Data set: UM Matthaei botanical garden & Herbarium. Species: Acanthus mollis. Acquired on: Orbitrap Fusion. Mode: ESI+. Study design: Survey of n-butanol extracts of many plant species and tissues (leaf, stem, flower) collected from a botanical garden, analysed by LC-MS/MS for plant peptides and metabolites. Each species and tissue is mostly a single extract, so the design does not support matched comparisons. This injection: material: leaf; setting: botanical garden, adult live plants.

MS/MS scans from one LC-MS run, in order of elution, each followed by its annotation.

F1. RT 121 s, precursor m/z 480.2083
85.0290=100(C4H5O2+)  129.0548=61(C6H9O3+)  147.0650=28(C6H11O4+)  71.0499=25(C4H7O+)  137.0600=22(C8H9O2+)  127.0395=12(C6H7O3+)  145.0498=12(C6H9O4+)  247.0976=11(C14H15O4+)  179.0714=10(C10H11O3+)  69.0343=10(C4H5O+)
Interpretation: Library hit: Verbasoside; C20H30O12; [M+NH4]+; c1(O)ccc(CCOC2OC(CO)C(O)C(OC3OC(C)C(O)C(O)C3O)C2O)cc1O. A positional isomer or stereoisomer could give the same spectrum.

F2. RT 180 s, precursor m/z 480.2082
85.0290=100(C4H5O2+)  129.0548=72(C6H9O3+)  147.0652=38(C6H11O4+)  71.0498=35(C4H7O+)  137.0598=24(C8H9O2+)  179.0703=19(C10H11O3+)  247.0962=16(C14H15O4+)  69.0342=14(C4H5O+)  75.0447=8(C3H7O2+)  111.0444=7(C6H7O2+)
Interpretation: C20H34NO12+; most likely C20H30O12 as [M+NH4]+. No structure assigned. Class: Organooxygen compounds.
Possible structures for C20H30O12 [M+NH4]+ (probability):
- COc1ccc(OC2OC(COC3OC(C)C(O)C(O)C3O)C(O)C(O)C2O)cc1OC, p=11%
- COc1ccc(OC2OC(CO)C(O)C(O)C2OC2OC(C)C(O)C(O)C2O)cc1OC (in silico), p=7%
- COc1ccc(OC2OC(COC3OC(C)C(O)C(O)C3O)C(O)C(O)C2O)c(OC)c1 (in silico), p=3%
- none of these, p=79%

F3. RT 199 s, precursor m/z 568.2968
209.1534=100(C13H21O2+)  191.1431=59(C13H19O+)  173.1325=45(C13H17+)  227.1641=41(C13H23O3+)  133.1014=29(C10H13+)  109.1016=19(C8H13+)  153.0908=17(C9H13O2+)  175.1486=15(C13H19+)  135.1168=14(C10H15+)  147.1167=13(C11H15+)
Interpretation: C25H46NO13+; most likely C25H42O13 as [M+NH4]+. No structure assigned.

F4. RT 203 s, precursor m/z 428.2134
145.0495=100(C6H9O4+)  85.0290=85(C4H5O2+)  163.0601=40(C6H11O5+)  127.0391=36(C6H7O3+)  97.0288=18(C5H5O2+)  91.0395=9(C3H7O3+)  69.0706=7(C5H9+)  195.1014=5(C11H15O3+)  213.1125=5(C11H17O4+)  117.0909=4(C6H13O2+)
Interpretation: C17H34NO11+; most likely C17H30O11 as [M+NH4]+. No structure assigned.
Possible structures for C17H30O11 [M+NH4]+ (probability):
- CC(C)=CCOC1OC(COC2OC(CO)C(O)C(O)C2O)C(O)C(O)C1O, p=27%
- Lentztrehalose B, CC(C)=CCOC1C(CO)OC(OC2OC(CO)C(O)C(O)C2O)C(O)C1O, p=3%
- none of these, p=70%

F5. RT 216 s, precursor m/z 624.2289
163.0389=100(C9H7O3+)  154.0861=74(C8H12NO2+)  325.0914=33(C15H17O8+)  282.1341=16(C14H20NO5+)  196.0968=15(C10H14NO3+)  300.1445=13(C14H22NO6+)  85.0290=11(C4H5O2+)  178.0866=10(C10H12NO2+)  220.0977=7(C12H14NO3+)  280.1190=7(C14H18NO5+)
Interpretation: The ion is C29H38NO14+.

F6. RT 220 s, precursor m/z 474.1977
163.0389=100(C9H7O3+)  231.1016=83(C14H15O3+)  213.0909=42(C14H13O2+)  259.0966=37(C15H15O4+)  325.0922=15(C15H17O8+ (loss of C6H15NO3))  241.0860=15(C15H13O3+)  85.0290=14(C4H5O2+)  145.0494=8(C6H9O4+)  185.0970=8(C13H13O+)  195.0813=8(C14H11O+)
Interpretation: C21H32NO11+; most likely C21H28O11 as [M+NH4]+. No structure assigned.

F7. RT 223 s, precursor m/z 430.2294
145.0495=100(C6H9O4+)  85.0289=92(C4H5O2+)  127.0391=39(C6H7O3+)  163.0601=33(C6H11O5+)  97.0288=18(C5H5O2+)  91.0395=8(C3H7O3+)  109.0287=5(C6H5O2+)  61.0292=4  69.0342=4  99.0444=3
Interpretation: C17H36NO11+; most likely C17H32O11 as [M+NH4]+. No structure assigned. Class: Fatty Acyls.
Possible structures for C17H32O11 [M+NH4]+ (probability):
- CCCCCOC1OC(CO)C(OC2OC(CO)C(O)C(O)C2O)C(O)C1O, p=7%
- CCCC(C)OC1OC(COC2OC(CO)C(O)C(O)C2O)C(O)C(O)C1O, p=4%
- Isopentyl gentiobioside, CC(C)CCOC1OC(COC2OC(CO)C(O)C(O)C2O)C(O)C(O)C1O, p=3%
- none of these, p=86%

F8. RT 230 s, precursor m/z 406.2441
209.1535=100(C13H21O2+ (loss of C6H15NO6))  227.1279=27(C12H19O4+ (loss of C7H17NO4))  209.1187=20  167.1431=19(C11H19O+)  151.1118=17(C10H15O+)  191.1430=16(C13H19O+)  85.0654=14(C5H9O+)  173.1324=12(C13H17+)  191.1066=11(C12H15O2+)  133.1013=11(C10H13+)
Interpretation: The ion is C19H36NO8+.
